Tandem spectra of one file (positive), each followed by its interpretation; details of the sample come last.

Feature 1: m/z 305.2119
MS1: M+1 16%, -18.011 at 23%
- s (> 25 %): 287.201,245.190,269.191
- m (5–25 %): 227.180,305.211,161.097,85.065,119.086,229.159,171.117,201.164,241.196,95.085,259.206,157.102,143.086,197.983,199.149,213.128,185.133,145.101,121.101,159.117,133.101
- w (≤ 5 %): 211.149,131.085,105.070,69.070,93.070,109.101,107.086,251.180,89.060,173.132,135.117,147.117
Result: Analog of parthenolide (C=C1C(=O)OC2C1CCC(C)=CCCC1(C)OC21); mass difference +56.0626, +C4H8. Likely C19H28O3, observed as [M+H]+. The link is tentative. It comes off at 64 s. CE 30.
Peak assignments: 305.211 = C19H29O3+ precursor; 287.201 = C19H27O2+ (loss of H2O); 269.191 = C19H25O+ (loss of 2 H2O); 259.206 = C18H27O+ (loss of CH2O2); 251.180 = C19H23+ (loss of 3 H2O); 245.190 = C17H25O+ (loss of C2H4O2); 241.196 = C18H25+ (loss of CH2O2 + H2O); 229.159 = C16H21O+ (loss of C3H8O2); 227.180 = C17H23+ (loss of C2H6O3); 201.164 = C15H21+; 199.149 = C15H19+; 185.133 = C14H17+; 173.132 = C13H17+; 171.117 = C13H15+; 161.097 = C11H13O+; 159.117 = C12H15+; 157.102 = C12H13+; 147.117 = C11H15+; 145.101 = C11H13+; 143.086 = C11H11+; 135.117 = C10H15+; 133.101 = C10H13+; 131.085 = C10H11+; 121.101 = C9H13+; 119.086 = C9H11+; 109.101 = C8H13+; 107.086 = C8H11+; 105.070 = C8H9+; 95.085 = C7H11+; 93.070 = C7H9+; 69.070 = C5H9+

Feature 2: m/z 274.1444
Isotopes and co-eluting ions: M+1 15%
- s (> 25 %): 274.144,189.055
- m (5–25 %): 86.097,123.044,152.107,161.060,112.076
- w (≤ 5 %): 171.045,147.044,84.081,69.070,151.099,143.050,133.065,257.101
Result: Ion formula C16H20NO3+; adduct and structure open. Class: Piperidines. Estimated probability 1.00. It comes off at 65 s. CE 30.
Peak assignments: 274.144 = C16H20NO3+ precursor; 189.055 = C11H9O3+ (loss of C5H11N); 171.045 = C11H7O2+; 161.060 = C10H9O2+; 152.107 = C9H14NO+; 147.044 = C9H7O2+; 123.044 = C7H7O2+; 112.076 = C6H10NO+; 86.097 = C5H12N+; 84.081 = C5H10N+

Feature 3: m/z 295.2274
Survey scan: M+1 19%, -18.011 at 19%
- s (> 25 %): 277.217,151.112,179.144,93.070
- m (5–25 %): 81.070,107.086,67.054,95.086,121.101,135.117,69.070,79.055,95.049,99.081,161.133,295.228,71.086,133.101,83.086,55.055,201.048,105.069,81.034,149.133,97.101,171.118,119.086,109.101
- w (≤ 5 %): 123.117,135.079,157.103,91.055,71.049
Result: C18H31O3+; most likely C18H30O3 as [M+H]+. No structure assigned. Estimated probability 0.91. It comes off at 66 s. CE 30.
Peak assignments: 295.228 = C18H31O3+ precursor; 277.217 = C18H29O2+ (loss of H2O); 179.144 = C12H19O+; 161.133 = C12H17+; 151.112 = C10H15O+; 149.133 = C11H17+; 135.117 = C10H15+; 133.101 = C10H13+; 123.117 = C9H15+; 121.101 = C9H13+; 119.086 = C9H11+; 109.101 = C8H13+; 107.086 = C8H11+; 105.069 = C8H9+; 99.081 = C6H11O+; 97.101 = C7H13+; 95.086 = C7H11+; 95.049 = C6H7O+; 93.070 = C7H9+; 91.055 = C7H7+; 83.086 = C6H11+; 81.070 = C6H9+; 81.034 = C5H5O+; 79.055 = C6H7+; 71.086 = C5H11+; 69.070 = C5H9+; 67.054 = C5H7+; 55.055 = C4H7+

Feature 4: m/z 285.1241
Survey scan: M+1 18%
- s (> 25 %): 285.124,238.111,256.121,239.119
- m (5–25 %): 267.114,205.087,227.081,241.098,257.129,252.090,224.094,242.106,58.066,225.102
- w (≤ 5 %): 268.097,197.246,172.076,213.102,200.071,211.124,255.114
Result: Ion formula C16H17N2O3+; adduct and structure open. Estimated probability 0.99. It comes off at 66 s. CE 30.
Peak assignments: 285.124 = C16H17N2O3+ precursor; 268.097 = C16H14NO3+ (loss of NH3); 267.114 = C16H15N2O2+ (loss of H2O); 257.129 = C15H17N2O2+ (loss of CO); 256.121 = C15H16N2O2+•; 241.098 = C14H13N2O2+ (loss of C2H4O); 239.119 = C15H15N2O+ (loss of CH2O2); 238.111 = C15H14N2O+•; 227.081 = C13H11N2O2+ (loss of C3H6O); 225.102 = C14H13N2O+ (loss of C2H4O2); 213.102 = C13H13N2O+ (loss of C3H4O2); 205.087 = C12H13O3+ (loss of C4H4N2); 172.076 = C11H10NO+; 58.066 = C3H8N+

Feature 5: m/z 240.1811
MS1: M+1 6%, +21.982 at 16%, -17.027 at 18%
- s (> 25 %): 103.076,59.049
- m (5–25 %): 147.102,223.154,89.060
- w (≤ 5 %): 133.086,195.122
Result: [M+NH4]+ of C10H22O5: Tetraglyme, COCCOCCOCCOCCOC. Class: Organooxygen compounds. Estimated probability 0.99. It comes off at 67 s. CE 30.
Candidates for C10H22O5 [M+NH4]+, with the chance of each: Tetraglyme, COCCOCCOCCOCCOC 99%; other 1%
Peak assignments: 223.154 = C10H23O5+ (loss of NH3); 147.102 = C7H15O3+ from *CCOCCOCCOC; 103.076 = C5H11O2+ from *CCOCCOC; 89.060 = C4H9O2+ from *COCCOC; 59.049 = C3H7O+

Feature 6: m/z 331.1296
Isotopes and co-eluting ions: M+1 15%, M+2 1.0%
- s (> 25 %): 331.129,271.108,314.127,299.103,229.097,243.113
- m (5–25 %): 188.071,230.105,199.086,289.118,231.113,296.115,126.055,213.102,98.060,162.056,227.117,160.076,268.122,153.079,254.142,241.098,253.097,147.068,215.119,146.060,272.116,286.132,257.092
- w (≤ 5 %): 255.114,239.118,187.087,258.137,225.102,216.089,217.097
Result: Tentative composition C17H19N2O5+. Estimated probability 0.78. It comes off at 68 s. CE 30.
Peak assignments: 331.129 = C17H19N2O5+ precursor; 314.127 = C17H18N2O4+•; 299.103 = C16H15N2O4+ (loss of CH4O); 271.108 = C15H15N2O3+ (loss of C2H4O2); 257.092 = C14H13N2O3+ (loss of C3H6O2); 255.114 = C15H15N2O2+ (loss of C2H4O3); 243.113 = C14H15N2O2+ (loss of C3H4O3); 241.098 = C14H13N2O2+ (loss of C3H6O3); 239.118 = C15H15N2O+ (loss of C2H4O4); 231.113 = C13H15N2O2+; 230.105 = C13H14N2O2+•; 229.097 = C13H13N2O2+; 225.102 = C14H13N2O+; 217.097 = C12H13N2O2+; 215.119 = C13H15N2O+; 213.102 = C13H13N2O+; 199.086 = C12H11N2O+; 188.071 = C11H10NO2+; 187.087 = C11H11N2O+; 162.056 = C9H8NO2+; 160.076 = C10H10NO+; 146.060 = C9H8NO+; 126.055 = C6H8NO2+; 98.060 = C5H8NO+

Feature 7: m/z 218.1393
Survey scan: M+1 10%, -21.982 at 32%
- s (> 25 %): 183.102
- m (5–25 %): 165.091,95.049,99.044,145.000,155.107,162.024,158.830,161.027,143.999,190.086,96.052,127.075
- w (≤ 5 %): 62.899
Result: C10H20NO4+; most likely C10H16O4 as [M+NH4]+. No structure assigned. Estimated probability 0.93. It comes off at 70 s. CE 30.
Candidates for C10H16O4 [M+NH4]+, with the chance of each: 6,9-dioxo-decanoic acid, CC(=O)CCC(=O)CCCCC(=O)O 44%; other 56%
Peak assignments: 183.102 = C10H15O3+ (loss of H2O + NH3); 165.091 = C10H13O2+ (loss of 2 H2O + NH3); 155.107 = C9H15O2+ (loss of CH5NO2); 127.075 = C7H11O2+ (loss of C3H9NO2); 99.044 = C5H7O2+; 95.049 = C6H7O+

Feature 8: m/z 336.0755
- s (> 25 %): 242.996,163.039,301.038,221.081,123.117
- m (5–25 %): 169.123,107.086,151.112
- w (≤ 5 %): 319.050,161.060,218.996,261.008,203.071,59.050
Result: C12H18NO8S+; most likely C12H14O8S as [M+NH4]+. No structure assigned. Estimated probability 0.97. It comes off at 71 s. CE 30.
Peak assignments: 319.050 = C12H15O8S+ (loss of NH3); 301.038 = C12H13O7S+ (loss of H2O + NH3); 242.996 = C9H7O6S+ (loss of C3H11NO2); 169.123 = C10H17O2+; 163.039 = C9H7O3+; 161.060 = C10H9O2+; 151.112 = C10H15O+; 123.117 = C9H15+; 107.086 = C8H11+

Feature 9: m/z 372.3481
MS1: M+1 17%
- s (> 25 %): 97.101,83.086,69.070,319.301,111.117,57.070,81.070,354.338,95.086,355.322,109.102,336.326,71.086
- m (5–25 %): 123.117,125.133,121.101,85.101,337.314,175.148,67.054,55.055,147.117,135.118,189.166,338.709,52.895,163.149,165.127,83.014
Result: Ion formula C22H46NO3+; adduct and structure open. Estimated probability 0.95. It comes off at 71 s. CE 30.
Peak assignments: 355.322 = C22H43O3+ (loss of NH3); 354.338 = C22H44NO2+ (loss of H2O); 336.326 = C22H42NO+ (loss of 2 H2O); 319.301 = C22H39O+ (loss of 2 H2O + NH3); 175.148 = C13H19+; 165.127 = C11H17O+; 163.149 = C12H19+; 147.117 = C11H15+; 135.118 = C10H15+; 125.133 = C9H17+; 123.117 = C9H15+; 121.101 = C9H13+; 111.117 = C8H15+; 109.102 = C8H13+; 97.101 = C7H13+; 95.086 = C7H11+; 85.101 = C6H13+; 83.086 = C6H11+; 81.070 = C6H9+; 71.086 = C5H11+; 69.070 = C5H9+; 67.054 = C5H7+; 57.070 = C4H9+; 55.055 = C4H7+

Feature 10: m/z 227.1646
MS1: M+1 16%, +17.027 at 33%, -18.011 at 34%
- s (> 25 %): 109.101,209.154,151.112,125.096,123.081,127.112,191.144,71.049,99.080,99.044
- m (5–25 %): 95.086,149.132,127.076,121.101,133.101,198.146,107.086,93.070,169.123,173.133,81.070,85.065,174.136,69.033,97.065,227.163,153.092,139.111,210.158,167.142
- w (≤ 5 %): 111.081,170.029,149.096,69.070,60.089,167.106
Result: C13H23O3+; most likely C13H22O3 as [M+H]+. No structure assigned. Estimated probability 0.88. It comes off at 72 s. CE 30.
Candidates for C13H22O3 [M+H]+, with the chance of each: 6,6-dimethyl-2,5,10-undecanetrione, CC(=O)CCCC(C)(C)C(=O)CCC(C)=O 19%; other 81%
Peak assignments: 227.163 = C13H23O3+ precursor; 209.154 = C13H21O2+ (loss of H2O); 191.144 = C13H19O+ (loss of 2 H2O); 173.133 = C13H17+ (loss of 3 H2O); 169.123 = C10H17O2+ (loss of C3H6O); 167.106 = C10H15O2+ (loss of C3H8O); 153.092 = C9H13O2+ (loss of C4H10O); 151.112 = C10H15O+ (loss of C3H8O2); 149.132 = C11H17+ (loss of C2H6O3); 149.096 = C10H13O+ (loss of C3H10O2); 139.111 = C9H15O+ (loss of C4H8O2); 133.101 = C10H13+ (loss of C3H10O3); 127.112 = C8H15O+; 127.076 = C7H11O2+; 125.096 = C8H13O+; 123.081 = C8H11O+; 121.101 = C9H13+; 111.081 = C7H11O+; 109.101 = C8H13+; 107.086 = C8H11+; 99.080 = C6H11O+; 99.044 = C5H7O2+; 97.065 = C6H9O+; 95.086 = C7H11+; 93.070 = C7H9+; 85.065 = C5H9O+; 81.070 = C6H9+; 71.049 = C4H7O+; 69.070 = C5H9+; 69.033 = C4H5O+

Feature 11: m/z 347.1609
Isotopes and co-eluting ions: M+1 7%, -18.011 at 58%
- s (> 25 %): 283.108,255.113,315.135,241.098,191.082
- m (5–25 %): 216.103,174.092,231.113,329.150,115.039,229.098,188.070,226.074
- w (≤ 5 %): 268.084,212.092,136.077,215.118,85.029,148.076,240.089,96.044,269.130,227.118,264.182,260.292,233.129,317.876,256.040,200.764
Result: C18H23N2O5+; most likely C18H22N2O5 as [M+H]+. No structure assigned. Estimated probability 0.88. It comes off at 72 s. CE 30.
Peak assignments: 329.150 = C18H21N2O4+ (loss of H2O); 315.135 = C17H19N2O4+ (loss of CH4O); 283.108 = C16H15N2O3+ (loss of C2H8O2); 255.113 = C15H15N2O2+ (loss of C3H8O3); 241.098 = C14H13N2O2+; 231.113 = C13H15N2O2+; 229.098 = C13H13N2O2+; 216.103 = C13H14NO2+; 215.118 = C13H15N2O+; 212.092 = C10H14NO4+; 191.082 = C10H11N2O2+; 188.070 = C11H10NO2+; 174.092 = C11H12NO+; 148.076 = C9H10NO+; 136.077 = C8H10NO+; 115.039 = C5H7O3+; 85.029 = C4H5O2+

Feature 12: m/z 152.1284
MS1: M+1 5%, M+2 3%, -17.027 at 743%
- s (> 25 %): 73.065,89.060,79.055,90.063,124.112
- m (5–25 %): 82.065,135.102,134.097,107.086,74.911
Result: Ion formula C6H18NO3+; adduct and structure open. Class: Organooxygen compounds. Estimated probability 1.00. It comes off at 73 s. CE 30.
Peak assignments: 135.102 = C6H15O3+ (loss of NH3); 89.060 = C4H9O2+ (loss of C2H9NO); 73.065 = C4H9O+ (loss of C2H9NO2)

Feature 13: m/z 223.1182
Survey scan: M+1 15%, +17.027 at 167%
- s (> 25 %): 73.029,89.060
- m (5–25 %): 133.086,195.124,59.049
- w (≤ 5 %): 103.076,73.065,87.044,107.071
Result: Ion formula C9H19O6+; adduct and structure open. Class: Carboxylic acids and derivatives. Estimated probability 1.00. It comes off at 74 s. CE 30.
Peak assignments: 195.124 = C8H19O5+ (loss of CO); 133.086 = C6H13O3+ (loss of C3H6O3); 103.076 = C5H11O2+; 89.060 = C4H9O2+; 73.065 = C4H9O+; 73.029 = C3H5O2+; 59.049 = C3H7O+

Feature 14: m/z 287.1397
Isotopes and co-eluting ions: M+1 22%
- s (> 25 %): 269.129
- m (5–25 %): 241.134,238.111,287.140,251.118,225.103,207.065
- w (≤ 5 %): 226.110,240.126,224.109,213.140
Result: C16H19N2O3+; most likely C16H18N2O3 as [M+H]+. No structure assigned. Estimated probability 0.88. It comes off at 74 s. CE 30.
Peak assignments: 287.140 = C16H19N2O3+ precursor; 269.129 = C16H17N2O2+ (loss of H2O); 251.118 = C16H15N2O+ (loss of 2 H2O); 241.134 = C15H17N2O+ (loss of CH2O2); 238.111 = C15H14N2O+•; 225.103 = C14H13N2O+ (loss of C2H6O2)

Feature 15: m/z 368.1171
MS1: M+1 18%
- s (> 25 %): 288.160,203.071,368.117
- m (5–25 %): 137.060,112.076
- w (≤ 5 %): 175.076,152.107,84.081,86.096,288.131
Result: C17H22NO6S+; most likely C17H21NO6S as [M+H]+. No structure assigned. Estimated probability 0.99. It comes off at 76 s. CE 30.
Candidates for C17H21NO6S [M+H]+, with the chance of each: COc1cc(C=CC=CC(=O)N2CCCCC2)ccc1OS(=O)(=O)O (in silico) 21%; other 79%
Peak assignments: 368.117 = C17H22NO6S+ precursor; 288.160 = C17H22NO3+ (loss of SO3); 203.071 = C12H11O3+; 137.060 = C8H9O2+; 112.076 = C6H10NO+

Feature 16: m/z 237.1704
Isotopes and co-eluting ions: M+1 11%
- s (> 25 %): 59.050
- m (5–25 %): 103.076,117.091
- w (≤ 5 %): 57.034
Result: C11H25O5+; most likely C11H24O5 as [M+H]+. No structure assigned. Class: Organooxygen compounds. Estimated probability 0.99. It comes off at 77 s. CE 30.
Peak assignments: 117.091 = C6H13O2+; 103.076 = C5H11O2+; 59.050 = C3H7O+

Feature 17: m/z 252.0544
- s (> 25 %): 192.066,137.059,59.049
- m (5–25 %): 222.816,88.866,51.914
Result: No annotation. It comes off at 78 s. CE 30.

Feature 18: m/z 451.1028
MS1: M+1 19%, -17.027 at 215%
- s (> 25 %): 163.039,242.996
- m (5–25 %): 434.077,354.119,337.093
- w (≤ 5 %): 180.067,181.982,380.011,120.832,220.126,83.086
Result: Ion formula C16H23N2O11S+; adduct and structure open. Another ion of the same compound would help confirm this. Estimated probability 0.93. It comes off at 79 s. CE 30.
Peak assignments: 434.077 = C16H20NO11S+ (loss of NH3); 354.119 = C16H20NO8+ (loss of H3NO3S); 242.996 = C9H7O6S+; 163.039 = C9H7O3+

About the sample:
Source: Homo sapiens
Mass spectrometer: Thermo Q Exactive Plus Orbitrap
Time: time point 13
Material: jejunum lumen supernatant
Method: HILIC, positive mode
This injection: factor: Time point 13
Study: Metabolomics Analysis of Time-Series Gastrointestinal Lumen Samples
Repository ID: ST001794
